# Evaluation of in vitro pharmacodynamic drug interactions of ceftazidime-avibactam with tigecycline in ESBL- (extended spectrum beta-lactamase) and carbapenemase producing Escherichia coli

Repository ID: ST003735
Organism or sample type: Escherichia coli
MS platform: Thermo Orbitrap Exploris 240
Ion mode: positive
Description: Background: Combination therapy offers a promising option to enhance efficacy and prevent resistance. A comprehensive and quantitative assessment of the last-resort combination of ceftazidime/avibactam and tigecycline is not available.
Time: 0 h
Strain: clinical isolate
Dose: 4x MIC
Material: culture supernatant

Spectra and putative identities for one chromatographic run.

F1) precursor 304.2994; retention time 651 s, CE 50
50.033  39
58.065  308 <C3H8N+>
72.081  110 <C4H10N+>
84.081  60 <C5H10N+>
86.097  40
91.054  1000 <C7H7+>
212.238  220 <C14H30N+>
229.115  45
285.791  37
304.301  318 <C21H38N+ precursor>
Interpretation: The ion is C21H38N+. Class: Benzene and substituted derivatives.

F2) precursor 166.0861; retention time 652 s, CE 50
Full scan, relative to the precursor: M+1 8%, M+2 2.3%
74.024  34
103.054  133 <C8H7+>
120.081  1000 <C8H10N+>
Interpretation: C9H11NO2, seen as [M+H]+. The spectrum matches Phenylalanine, NC(Cc1ccccc1)C(=O)O (MSI level 2). Belongs to Carboxylic acids and derivatives.

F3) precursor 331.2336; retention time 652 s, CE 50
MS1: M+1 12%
70.065  132 <C4H8N+>
82.065  36
84.081  1000 <C5H10N+>
86.060  34
86.096  469 <C5H12N+>
96.081  69 <C6H10N+>
97.084  41
129.102  356 <C6H13N2O+>
130.087  111 <C6H12NO2+>
147.113  105 <C6H15N2O2+>
157.134  106 <C8H17N2O+>
203.101  32
272.128  37
Interpretation: C15H31N4O4+; most likely C15H30N4O4 as [M+H]+. No structure assigned. Class: Polypeptides.

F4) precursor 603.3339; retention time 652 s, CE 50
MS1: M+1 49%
70.065  97 <C4H8N+>
72.081  155 <C4H10N+>
84.045  114 <C4H6NO+>
84.081  1000 <C5H10N+>
86.097  113 <C5H12N+>
101.107  67 <C5H13N2+>
102.055  59 <C4H8NO2+>
129.102  315 <C6H13N2O+>
138.129  57
183.149  94 <C10H19N2O+>
211.185  44
217.084  72
245.078  91 <C10H9N6O2+>
272.278  47
Interpretation: The ion is C26H47N6O10+.

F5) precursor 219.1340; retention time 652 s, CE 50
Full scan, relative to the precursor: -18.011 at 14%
56.049  179 <C3H6N+>
60.044  466 <C2H6NO+>
60.056  175
70.065  368 <C4H8N+>
71.068  212
72.081  480 <C4H10N+>
74.060  1000 <C3H8NO+>
86.096  657 <C5H12N+>
95.060  142 <C5H7N2+>
107.060  94 <C6H7N2+>
117.074  110
173.129  116 <C8H17N2O2+>
176.123  127
Interpretation: C9H19N2O4+; most likely C9H18N2O4 as [M+H]+. No structure assigned. Class: Carboxylic acids and derivatives.

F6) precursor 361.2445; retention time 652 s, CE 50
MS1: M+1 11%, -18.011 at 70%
56.049  75 <C3H6N+>
70.065  140 <C4H8N+>
74.060  177 <C3H8NO+>
84.045  123 <C4H6NO+>
84.081  960 <C5H10N+>
86.096  149 <C5H12N+>
101.071  41 <C4H9N2O+>
129.102  1000 <C6H13N2O+>
130.087  99 <C6H12NO2+>
147.113  80 <C6H15N2O2+>
187.145  103 <C9H19N2O2+>
Interpretation: C16H33N4O5+; most likely C16H32N4O5 as [M+H]+. No structure assigned. Class: Polypeptides.
Ranked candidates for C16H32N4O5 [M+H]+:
Thr-Lys-Leu, CC(C)CC(NC(=O)C(CCCCN)NC(=O)C(N)C(C)O)C(=O)O 0.27
Thr-Lys-Ile, CCC(C)C(NC(=O)C(CCCCN)NC(=O)C(N)C(C)O)C(=O)O 0.05
none of these 0.68

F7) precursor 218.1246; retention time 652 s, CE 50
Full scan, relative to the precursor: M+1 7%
60.056  316
70.065  1000 <C4H8N+>
72.081  62 <C4H10N+>
74.024  39
112.087  71 <C5H10N3+>
113.071  63 <C5H9N2O+>
114.055  49
116.070  257 <C5H10NO2+>
130.098  112 <C5H12N3O+>
158.092  96 <C6H12N3O2+>
159.076  59 <C6H11N2O3+>
175.119  527 <C6H15N4O2+>
201.099  111 <C7H13N4O3+>
218.125  63 <C7H16N5O3+ precursor>
Interpretation: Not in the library, but it fragments like Valylarginine (CC(C)C(N)C(=O)NC(CCCN=C(N)N)C(=O)O) offset by -56.0626 = -C4H8. That gives C7H15N5O3 ([M+H]+). The formula is firmer than the structure.

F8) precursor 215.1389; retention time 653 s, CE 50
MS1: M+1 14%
70.065  1000 <C4H8N+>
72.081  37
Interpretation: The ion is C10H19N2O3+. Class: Carboxylic acids and derivatives. May be an in-source fragment.

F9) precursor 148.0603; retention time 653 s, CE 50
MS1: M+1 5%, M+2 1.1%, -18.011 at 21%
41.039  48 <C3H5+>
56.049  812 <C3H6N+>
61.011  463
74.024  43 <C2H4NO2+>
84.044  1000 <C4H6NO+>
85.048  96
86.049  385
87.026  68
102.055  196 <C4H8NO2+>
104.052  229
104.060  111
130.050  43 <C5H8NO3+>
132.054  95
133.031  120
Interpretation: The ion is C5H10NO4+. Class: Carboxylic acids and derivatives. May be an in-source fragment.

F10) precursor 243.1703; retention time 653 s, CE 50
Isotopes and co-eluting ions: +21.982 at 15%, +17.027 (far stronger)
56.049  39
67.054  50 <C5H7+>
84.081  1000 <C5H10N+>
86.097  42 <C5H12N+>
98.060  32
98.096  85 <C6H12N+>
243.170  46 <C12H23N2O3+ precursor>
Interpretation: The ion is C12H23N2O3+. Class: Carboxylic acids and derivatives.

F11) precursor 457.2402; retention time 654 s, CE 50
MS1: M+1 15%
60.044  137 <C2H6NO+>
69.070  52 <C5H9+>
74.060  79 <C3H8NO+>
86.096  470 <C5H12N+>
87.055  50 <C3H7N2O+>
95.060  61 <C5H7N2+>
110.071  1000 <C5H8N3+>
128.108  81 <C7H14NO+>
156.077  797 <C6H10N3O2+>
173.128  371 <C8H17N2O2+>
195.088  56 <C8H11N4O2+>
201.124  65 <C9H17N2O3+>
239.114  164 <C10H15N4O3+>
257.124  203 <C10H17N4O4+>
Interpretation: C19H33N6O7+; most likely C19H32N6O7 as [M+H]+. No structure assigned. Class: Polypeptides.
Ranked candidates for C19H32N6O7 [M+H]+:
CC(C)CC(NC(=O)C(N)CO)C(=O)NC(C(=O)NC(Cc1cnc[nH]1)C(=O)O)C(C)O (in silico) 0.07
CCC(C)C(NC(=O)C(N)CO)C(=O)NC(C(=O)NC(Cc1cnc[nH]1)C(=O)O)C(C)O (in silico) 0.06
none of these 0.87

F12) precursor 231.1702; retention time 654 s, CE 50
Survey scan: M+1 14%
55.054  154 <C4H7+>
69.070  85
70.065  54 <C4H8N+>
72.081  1000 <C4H10N+>
86.096  830 <C5H12N+>
Interpretation: [M+H]+, C11H22N2O3, CCC(C)C(NC(=O)C(N)C(C)C)C(=O)O, ValylIsoleucine [level 2] Isomers are not excluded. Compound class: Organic acids and derivatives > Carboxylic acids and derivatives.

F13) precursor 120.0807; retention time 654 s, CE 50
42.034  20
56.049  375 <C3H6N+>
57.033  42
74.060  430
77.038  28 <C6H5+>
84.045  32
91.054  56 <C7H7+>
93.070  96 <C7H9+>
102.055  87
103.054  508 <C8H7+>
105.045  21
120.081  1000 <C8H10N+ precursor>
Interpretation: The ion is C8H10N+. May be an in-source fragment.

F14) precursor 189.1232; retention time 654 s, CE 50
44.049  478 <C2H6N+>
55.054  110 <C4H7+>
72.081  808 <C4H10N+>
86.060  443 <C4H8NO+>
86.096  1000 <C5H12N+>
118.086  150 <C5H12NO2+>
120.081  154
Interpretation: The ion is C8H17N2O3+. Class: Carboxylic acids and derivatives. May be an in-source fragment.

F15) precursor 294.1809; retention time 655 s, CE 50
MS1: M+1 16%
84.081  1000 <C5H10N+>
120.081  152 <C8H10N+>
129.102  79 <C6H13N2O+>
130.086  58 <C6H12NO2+>
147.113  56 <C6H15N2O2+>
Interpretation: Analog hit: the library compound | NCCCCC(NC(=O)Cc1ccccc1)C(=O)O | [M+H]+ | delta +29.0265 | +CH3N. Formula C15H23N3O3, [M+H]+. Treat the relationship as a lead only.

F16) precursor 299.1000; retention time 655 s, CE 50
55.918  178
70.028  203 <C3H4NO+>
70.065  236 <C4H8N+>
84.081  304 <C5H10N+>
86.096  1000 <C5H12N+>
140.144  509 <C9H18N+>
173.129  447 <C8H17N2O2+>
201.124  515
Interpretation: C9H20N2O7P+; most likely C9H19N2O7P as [M+H]+. No structure assigned. Class: Carboxylic acids and derivatives.
Ranked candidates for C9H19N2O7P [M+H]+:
CCC(C)C(NC(=O)C(N)COP(=O)(O)O)C(=O)O (in silico) 0.08
CC(C)CC(NC(=O)C(N)COP(=O)(O)O)C(=O)O (in silico) 0.04
none of these 0.88

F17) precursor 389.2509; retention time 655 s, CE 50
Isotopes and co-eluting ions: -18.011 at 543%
56.049  116 <C3H6N+>
60.056  105
70.065  1000 <C4H8N+>
74.060  409 <C3H8NO+>
84.045  160 <C4H6NO+>
84.081  198 <C5H10N+>
86.097  245 <C5H12N+>
112.087  244 <C5H10N3+>
115.087  94 <C5H11N2O+>
119.081  96 <C4H11N2O2+>
175.119  181 <C6H15N4O2+>
241.131  126 <C12H19NO4+•>
276.167  616 <C10H22N5O4+>
389.251  228 <C16H33N6O5+ precursor>
Interpretation: C16H33N6O5+; most likely C16H32N6O5 as [M+H]+. No structure assigned. Class: Polypeptides.

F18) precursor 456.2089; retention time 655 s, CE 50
70.065  1000 <C4H8N+>
86.060  505 <C4H8NO+>
87.049  73
127.087  147 <C6H11N2O+>
143.081  125 <C6H11N2O2+>
155.081  91 <C7H11N2O2+>
171.076  249 <C7H11N2O3+>
189.088  340 <C7H13N2O4+>
286.141  289 <C14H22O6+•>
Interpretation: C19H30N5O8+; most likely C19H29N5O8 as [M+H]+. No structure assigned.

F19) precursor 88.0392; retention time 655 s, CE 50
42.034  1000 <C2H4N+>
44.049  85 <C2H6N+>
59.060  257
70.029  253 <C3H4NO+>
88.039  359 <C3H6NO2+ precursor>
Interpretation: The ion is C3H6NO2+.
Ranked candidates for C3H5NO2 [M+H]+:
Dehydroalanine, C=C(N)C(=O)O 0.15
Pyruvamide, CC(=O)C(N)=O 0.07
Glycidamide, NC(=O)C1CO1 0.03
2-aminooxirane-2-carbaldehyde, NC1(C=O)CO1 0.03
none of these 0.72

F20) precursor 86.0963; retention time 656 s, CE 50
41.038  272 <C3H5+>
42.034  50 <C2H4N+>
43.054  235 <C3H7+>
44.049  794 <C2H6N+>
56.049  31
57.057  68
58.065  33 <C3H8N+>
68.049  28
69.033  65
69.070  294 <C5H9+>
86.096  1000 <C5H12N+ precursor>
Interpretation: The ion is C5H12N+. May be an in-source fragment.
